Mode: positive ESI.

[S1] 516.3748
[89.060, 100.0] C4H9O2+
[133.086, 49.6] C6H13O3+
[85.101, 27.5] C6H13+
[177.112, 18.3] C8H17O4+
[99.044, 13.1] C5H7O2+
[59.049, 12.1] C3H7O+
[173.153, 9.8] C10H21O2+
[69.070, 9.5] C5H9+
[97.101, 9.4] C7H13+
[125.096, 8.8] C8H13O+
[95.085, 8.1] C7H11+
[499.350, 7.9]
[87.044, 7.6] C4H7O2+
[71.049, 7.5] C4H7O+
[480.362, 6.9]
[83.085, 6.5] C6H11+
[445.277, 6.4]
[109.101, 6.3] C8H13+
[81.070, 6.2] C6H9+
[73.065, 6.2] C4H9O+
[217.178, 6.0]
[143.107, 6.0] C8H15O2+
[107.085, 5.7] C8H11+
[83.049, 5.7] C5H7O+
[117.091, 5.6] C6H13O2+
[130.086, 5.5]
[173.081, 5.5] C8H13O4+
[90.063, 5.3]
[55.054, 4.9] C4H7+
[134.089, 4.8]
[123.080, 4.7] C8H11O+
[67.054, 4.6] C5H7+
[127.111, 4.6] C8H15O+
[57.070, 4.5] C4H9+
[95.049, 4.5] C6H7O+
[101.060, 4.4] C5H9O2+
Interpretation: C24H54NO10+; most likely C24H50O10 as [M+NH4]+. No structure assigned. Class: Organooxygen compounds. (p = 0.95). RT = 5.0 min.
Chance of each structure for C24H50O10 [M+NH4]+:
CCCCCCOCCOCCOCCOCCOCCOCCOCCOCCOCCO, p=0.24
none of these, p=0.76

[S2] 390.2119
[373.185, 100.0] C18H29O8+ loss of NH3
[173.081, 92.2] C8H13O4+
[149.023, 70.9] C8H5O3+
[155.070, 31.1] C8H11O3+
[111.044, 14.3] C6H7O2+
[374.188, 13.2]
[129.054, 10.9] C6H9O3+
[167.034, 10.7] C8H7O4+
[71.085, 10.3] C5H11+
[57.070, 8.0] C4H9+
[227.127, 6.0] C12H19O4+
[245.137, 5.9] C12H21O5+
[101.060, 5.7] C5H9O2+
[55.054, 5.4] C4H7+
[91.054, 4.8] C7H7+
[147.065, 4.5] C6H11O4+
[183.101, 4.3] C10H15O3+
[174.084, 4.2]
[95.085, 3.5]
[89.059, 3.2]
[83.049, 3.0]
[69.070, 2.3]
[109.101, 2.3]
[71.049, 2.2]
[133.086, 2.1]
[81.070, 2.1]
Interpretation: C18H32NO8+; most likely C18H28O8 as [M+NH4]+. No structure assigned. (p = 0.95). RT = 5.1 min

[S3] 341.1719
[57.070, 100.0] C4H9+
[101.096, 56.2] C6H13O+
[241.083, 46.7] C8H18O6P+
[55.054, 43.6] C4H7+
[83.085, 40.4] C6H11+
[140.994, 23.8] C2H6O5P+
[59.049, 8.9] C3H7O+
[185.021, 7.5] C4H10O6P+
[142.122, 6.0]
[167.010, 5.6]
[137.059, 3.7]
[58.073, 3.3]
[95.085, 2.6]
[149.059, 2.5]
[125.000, 2.5]
[102.099, 2.5]
[242.086, 2.4]
[301.075, 2.3]
[81.070, 2.1]
[69.070, 2.0]
Interpretation: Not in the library, but it fragments like Bis(2-butoxyethyl) hydrogen phosphate (CCCCOCCOP(=O)(O)OCCOCCCC) offset by +42.0106 = +C2H2O. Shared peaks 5, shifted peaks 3. That gives C14H29O7P ([M+H]+). Treat the relationship as a lead only. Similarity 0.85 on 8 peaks. RT = 5.1 min

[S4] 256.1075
[238.097, 100.0] C14H12N3O+ loss of H2O
[256.108, 49.2] precursor
[195.068, 25.2] C13H9NO+•
[182.096, 17.8] C13H12N+ loss of CH2N2O2
[210.091, 15.5]
[167.073, 12.5] C12H9N+•
[239.100, 8.5]
[134.060, 8.0] C8H8NO+
[153.070, 6.2] C12H9+
[165.070, 3.3]
[181.088, 2.9]
[208.076, 2.5]
Interpretation: C14H14N3O2+; most likely C14H13N3O2 as [M+H]+. No structure assigned. (p = 0.95). RT = 5.1 min

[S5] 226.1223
[91.054, 100.0] C7H7+
[226.122, 23.6] precursor
[181.101, 10.2] C14H13+ loss of CH3NO
[148.075, 9.5] C9H10NO+ loss of C6H6
[92.057, 3.3]
[167.070, 2.7]
[125.096, 2.4]
[109.101, 2.1]
Interpretation: Composition C15H16NO+; not identified further. (p = 1.00). RT = 5.2 min

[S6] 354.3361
[354.336, 100.0] precursor
[99.044, 14.3] C5H7O2+
[169.122, 4.3] C10H17O2+
[87.044, 4.2] C4H7O2+
[186.221, 2.7] C12H28N+
[151.111, 2.3] C10H15O+
[109.101, 1.9] C8H13+
[71.049, 1.5] C4H7O+
[155.143, 1.4] C10H19O+
[67.054, 1.3] C5H7+
[214.180, 1.2] C12H24NO2+
[81.070, 0.7] C6H9+
[127.075, 0.6] C7H11O2+
[95.085, 0.6] C7H11+
[93.070, 0.6] C7H9+
[107.085, 0.5]
[133.101, 0.5]
Interpretation: Tentative composition C22H44NO2+. (p = 0.59). RT = 5.4 min

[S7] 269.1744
[57.070, 100.0] C4H9+
[109.101, 87.0] C8H13+
[95.085, 78.1] C7H11+
[251.200, 76.2]
[127.112, 69.2] C8H15O+
[269.175, 69.0] precursor
[71.086, 67.8] C5H11+
[81.070, 56.3] C6H9+
[123.117, 48.7] C9H15+
[107.085, 48.0] C8H11+
[121.101, 47.5] C9H13+
[163.148, 38.0] C12H19+
[99.080, 37.5] C6H11O+
[165.164, 37.4] C12H21+
[233.190, 36.1]
[251.164, 35.4] C15H23O3+ loss of H2O
[153.091, 35.1] C9H13O2+
[209.153, 34.6] C13H21O2+ loss of C2H4O2
[93.070, 33.4] C7H9+
[69.070, 32.7] C5H9+
[135.117, 32.4] C10H15+
[233.154, 32.3] C15H21O2+ loss of 2 H2O
[139.075, 31.2] C8H11O2+
[228.232, 29.8]
[135.081, 29.1] C9H11O+
[67.054, 28.5] C5H7+
[137.096, 27.8] C9H13O+
[205.158, 26.9] C14H21O+ loss of CH2O2 + H2O
[149.096, 26.5] C10H13O+
[83.085, 24.7] C6H11+
[85.101, 24.3] C6H13+
[149.132, 22.7] C11H17+
[97.065, 19.6] C6H9O+
[133.101, 19.1] C10H13+
[215.179, 18.8]
[167.106, 18.7] C10H15O2+
Interpretation: Composition C15H25O4+; not identified further. (p = 1.00). RT = 5.4 min

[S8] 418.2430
[201.112, 100.0] C10H17O4+
[129.054, 52.5] C6H9O3+
[401.216, 42.7] C20H33O8+ loss of NH3
[147.065, 34.4] C6H11O4+
[111.044, 30.8] C6H7O2+
[183.101, 24.5] C10H15O3+
[229.143, 15.5]
[101.060, 14.5] C5H9O2+
[329.159, 13.5]
[55.054, 10.3] C4H7+
[109.101, 9.6]
[383.245, 8.5]
[202.115, 6.9]
[402.220, 6.5]
[255.159, 5.7] C14H23O4+
[173.117, 4.9]
[67.054, 4.0]
[311.148, 3.6]
[83.049, 2.6] C5H7O+
[130.058, 2.5]
[89.060, 2.2]
[73.028, 2.1]
[155.107, 2.1]
Interpretation: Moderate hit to (AA-BD)2 cylic, O1CCCCOC(=O)CCCCC(=O)OCCCCOC(=O)CCCCC1=O; C20H32O8 as [M+NH4]+. The formula is firmer than the structure. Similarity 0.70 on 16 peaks. RT = 5.6 min

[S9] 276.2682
[276.268, 100.0] precursor
[91.054, 34.8] C7H7+
[184.206, 21.1] C12H26N+ loss of C7H8
[58.065, 9.7] C3H8N+
[185.209, 1.5]
[92.057, 1.2]
Interpretation: Composition C19H34N+; not identified further. Class: Benzene and substituted derivatives. (p = 1.00). RT = 5.7 min

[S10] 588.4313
[89.060, 100.0] C4H9O2+
[133.086, 49.5] C6H13O3+
[71.086, 33.8] C5H11+
[57.070, 19.8] C4H9+
[177.112, 18.6] C8H17O4+
[201.185, 10.8] C12H25O2+
[571.405, 7.9] C28H59O11+ loss of NH3
[87.044, 7.9] C4H7O2+
[73.065, 7.7] C4H9O+
[117.091, 6.9] C6H13O2+
[245.211, 6.0] C14H29O3+
[227.127, 5.9] C12H19O4+
[125.096, 5.7] C8H13O+
[189.112, 5.2] C9H17O4+
[130.086, 4.7]
[97.101, 4.3] C7H13+
[157.158, 4.2] C10H21O+
[69.070, 4.2] C5H9+
[59.049, 3.9]
[588.440, 3.5]
[221.138, 3.3]
[113.132, 3.2]
[83.085, 3.1]
[459.278, 2.5]
[107.070, 2.5]
[131.070, 2.5]
[283.175, 2.4]
[90.063, 2.3]
[134.089, 2.2]
[198.185, 2.2]
[123.080, 2.2]
Interpretation: C28H62NO11+; most likely C28H58O11 as [M+NH4]+. No structure assigned. Class: Organooxygen compounds. (p = 0.98). RT = 5.8 min.
Chance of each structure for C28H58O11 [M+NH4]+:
CCCCCCCCOCCOCCOCCOCCOCCOCCOCCOCCOCCOCCO, p=0.43
none of these, p=0.57

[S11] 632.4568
[89.060, 100.0] C4H9O2+
[133.086, 52.3] C6H13O3+
[71.086, 31.3] C5H11+
[177.112, 19.8] C8H17O4+
[57.070, 18.3] C4H9+
[87.044, 10.0] C4H7O2+
[201.185, 8.3] C12H25O2+
[73.065, 8.0] C4H9O+
[117.091, 7.8] C6H13O2+
[245.211, 6.0] C14H29O3+
[130.086, 5.0]
[615.430, 4.9] C30H63O12+ loss of NH3
[69.070, 4.4] C5H9+
[157.158, 4.2] C10H21O+
[227.127, 4.1] C12H19O4+
[90.063, 3.9]
[632.450, 3.7] precursor
[221.138, 3.3]
[125.096, 3.3]
[113.132, 3.1]
[131.070, 3.1]
[198.185, 2.8]
[59.049, 2.8]
[107.070, 2.7]
[189.112, 2.7]
[134.089, 2.6]
[283.175, 2.2]
[95.086, 2.1]
[97.101, 2.0]
Interpretation: Composition C30H66NO12+; not identified further. Class: Organooxygen compounds. (p = 0.99). RT = 5.8 min

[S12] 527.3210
[185.153, 100.0] C11H21O2+
[527.326, 47.9] precursor
[95.085, 46.9] C7H11+
[189.112, 45.0] C9H17O4+
[125.096, 44.6] C8H13O+
[97.101, 28.8] C7H13+
[89.060, 24.1] C4H9O2+
[369.227, 22.1] C20H33O6+
[83.085, 18.4] C6H11+
[227.127, 18.3] C12H19O4+
[109.101, 17.4] C8H13+
[385.221, 16.1] C20H33O7+
[67.054, 16.0] C5H7+
[133.086, 14.4] C6H13O3+
[175.096, 13.3] C8H15O4+
[355.211, 10.9] C19H31O6+
[55.055, 10.5] C4H7+
[111.080, 10.5] C7H11O+
[107.085, 10.0] C8H11+
[81.070, 9.3] C6H9+
[153.091, 8.9] C9H13O2+
[59.049, 8.7] C3H7O+
[159.102, 7.7] C8H15O3+
[143.106, 6.9] C8H15O2+
[339.215, 6.7] C19H31O5+
[171.102, 6.3] C9H15O3+
[69.070, 6.0] C5H9+
[123.080, 6.0] C8H11O+
[93.070, 5.9] C7H9+
[509.310, 5.6] C28H45O8+ loss of H2O
[79.054, 5.3] C6H7+
[129.091, 4.9] C7H13O2+
[213.111, 4.8] C11H17O4+
[173.117, 4.7] C9H17O3+
[135.080, 4.7] C9H11O+
[141.091, 4.2] C8H13O2+
Interpretation: The ion is best explained as C28H47O9+. RT = 5.9 min

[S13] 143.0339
[143.034, 100.0] precursor
[125.023, 28.0] C6H5O3+ loss of H2O
[85.028, 9.4] C4H5O2+ loss of C2H2O2
[71.049, 6.7] C4H7O+ loss of C2O3
[97.028, 6.0] C5H5O2+ loss of CH2O2
[85.065, 3.8]
[125.096, 3.6]
[98.060, 3.6]
[107.085, 3.5]
[69.034, 3.1] C4H5O+ loss of C2H2O3
[60.045, 2.9]
[126.055, 2.5]
[120.023, 2.2]
[97.101, 2.0]
[97.065, 1.7]
[126.027, 1.5]
[83.049, 1.4]
[55.055, 1.4] C4H7+ loss of C2O4
[98.096, 1.3]
[84.044, 1.2]
[83.085, 1.2]
[73.065, 1.1]
[55.018, 0.9]
[81.070, 0.9]
[70.065, 0.8]
[57.034, 0.8]
[102.055, 0.7]
Interpretation: C6H7O4+; most likely C6H6O4 as [M+H]+. No structure assigned. (p = 0.98). RT = 5.9 min

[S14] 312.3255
[127.112, 100.0] C8H15O+
[312.326, 75.1] precursor
[155.143, 36.4] C10H19O+
[186.221, 13.3] C12H28N+
[268.263, 9.7] C17H34NO+ loss of C3H8
[85.065, 9.6] C5H9O+
[91.054, 8.1]
[71.049, 7.4] C4H7O+
[57.070, 5.6] C4H9+
[227.070, 5.6]
[158.190, 5.3] C10H24N+
[95.085, 4.6] C7H11+
[81.070, 3.4]
[128.115, 3.3]
[112.076, 3.0]
[69.070, 2.7]
[149.023, 2.4]
[109.101, 2.3]
[113.096, 2.2]
[67.054, 2.1]
[85.101, 2.1]
Interpretation: Composition C20H42NO+; not identified further. (p = 0.99). RT = 6.0 min

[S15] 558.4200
[89.060, 100.0] C4H9O2+
[133.086, 63.2] C6H13O3+
[71.086, 24.5] C5H11+
[177.112, 21.9] C8H17O4+
[415.253, 15.8] C18H39O10+
[85.101, 15.6] C6H13+
[57.070, 12.2] C4H9+
[59.049, 7.7] C3H7O+
[541.396, 7.6] C27H57O10+ loss of NH3
[87.044, 7.4] C4H7O2+
[130.086, 5.7]
[117.091, 5.2] C6H13O2+
[73.065, 4.5] C4H9O+
[215.201, 4.2] C13H27O2+
[558.421, 4.1] precursor
[69.070, 4.0]
[125.096, 3.8]
[259.226, 3.4]
[221.138, 3.1]
[127.148, 2.8]
[327.201, 2.8]
[95.085, 2.6]
[107.070, 2.6]
[90.063, 2.5]
[83.085, 2.5]
[134.089, 2.5]
[131.070, 2.4]
[81.070, 2.4]
[97.101, 2.3]
[107.085, 2.2]
[283.176, 2.0]
Interpretation: Composition C27H60NO10+; not identified further. Class: Organooxygen compounds. (p = 1.00). RT = 6.0 min

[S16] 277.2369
[89.060, 100.0]
[71.086, 40.6] C5H11+
[151.096, 34.4] C6H15O4+
[85.101, 23.7] C6H13+
[57.070, 20.1] C4H9+
[133.086, 19.7]
[107.070, 5.9] C4H11O3+
[130.086, 5.1]
[69.070, 2.5]
[90.063, 2.4]
[73.065, 2.2]
Interpretation: Composition C15H33O4+; not identified further. Class: Organooxygen compounds. (p = 1.00). RT = 6.1 min

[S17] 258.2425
[76.076, 100.0] C3H10NO+
[58.065, 73.7] C3H8N+
[258.242, 23.8] precursor
[240.232, 17.1] C15H30NO+ loss of H2O
[57.070, 6.7] C4H9+
[71.086, 5.6] C5H11+
[95.085, 4.6] C7H11+
[241.216, 3.9] C15H29O2+ loss of NH3
[85.101, 3.8] C6H13+
[62.060, 3.7]
[109.101, 2.9] C8H13+
[183.174, 2.0] C12H23O+ loss of C3H9NO
Interpretation: C15H31NO2, seen as [M+H]+. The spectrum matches Lauric isopropanolamide, CCCCCCCCCCCC(=O)NCC(C)O (MSI level 2). Chain, branch and double-bond positions are not determined. Class: Fatty Acyls. RT = 6.1 min

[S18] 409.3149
[89.060, 100.0] C4H9O2+
[133.086, 40.0] C6H13O3+
[71.086, 33.3] C5H11+
[85.101, 20.3] C6H13+
[57.070, 15.2] C4H9+
[177.112, 10.7] C8H17O4+
[283.175, 5.3] C12H27O7+
[73.065, 4.9] C4H9O+
[215.200, 3.9]
[69.070, 3.2]
[130.086, 3.1]
[127.148, 2.9]
[117.091, 2.5]
[87.044, 2.4]
[171.174, 2.2]
[90.063, 2.2]
[409.313, 2.2] precursor
[107.070, 2.1]
Interpretation: C21H45O7+; most likely C21H44O7 as [M+H]+. No structure assigned. Class: Organooxygen compounds. (p = 0.96). RT = 6.1 min.
Chance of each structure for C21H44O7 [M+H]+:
CCCCCCCCCOCCOCCOCCOCCOCCOCCO, p=0.49
none of these, p=0.51

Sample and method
Source given for the study: built environment
Acquired on: Q Exactive
Study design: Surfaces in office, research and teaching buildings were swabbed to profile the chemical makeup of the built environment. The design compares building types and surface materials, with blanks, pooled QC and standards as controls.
Setting: research building
Method: C18 positive ESI Q Exactive Plus
Material: linoleum surface swab
Extract: 50% ethanol
Surface location: floor_Lab
Title: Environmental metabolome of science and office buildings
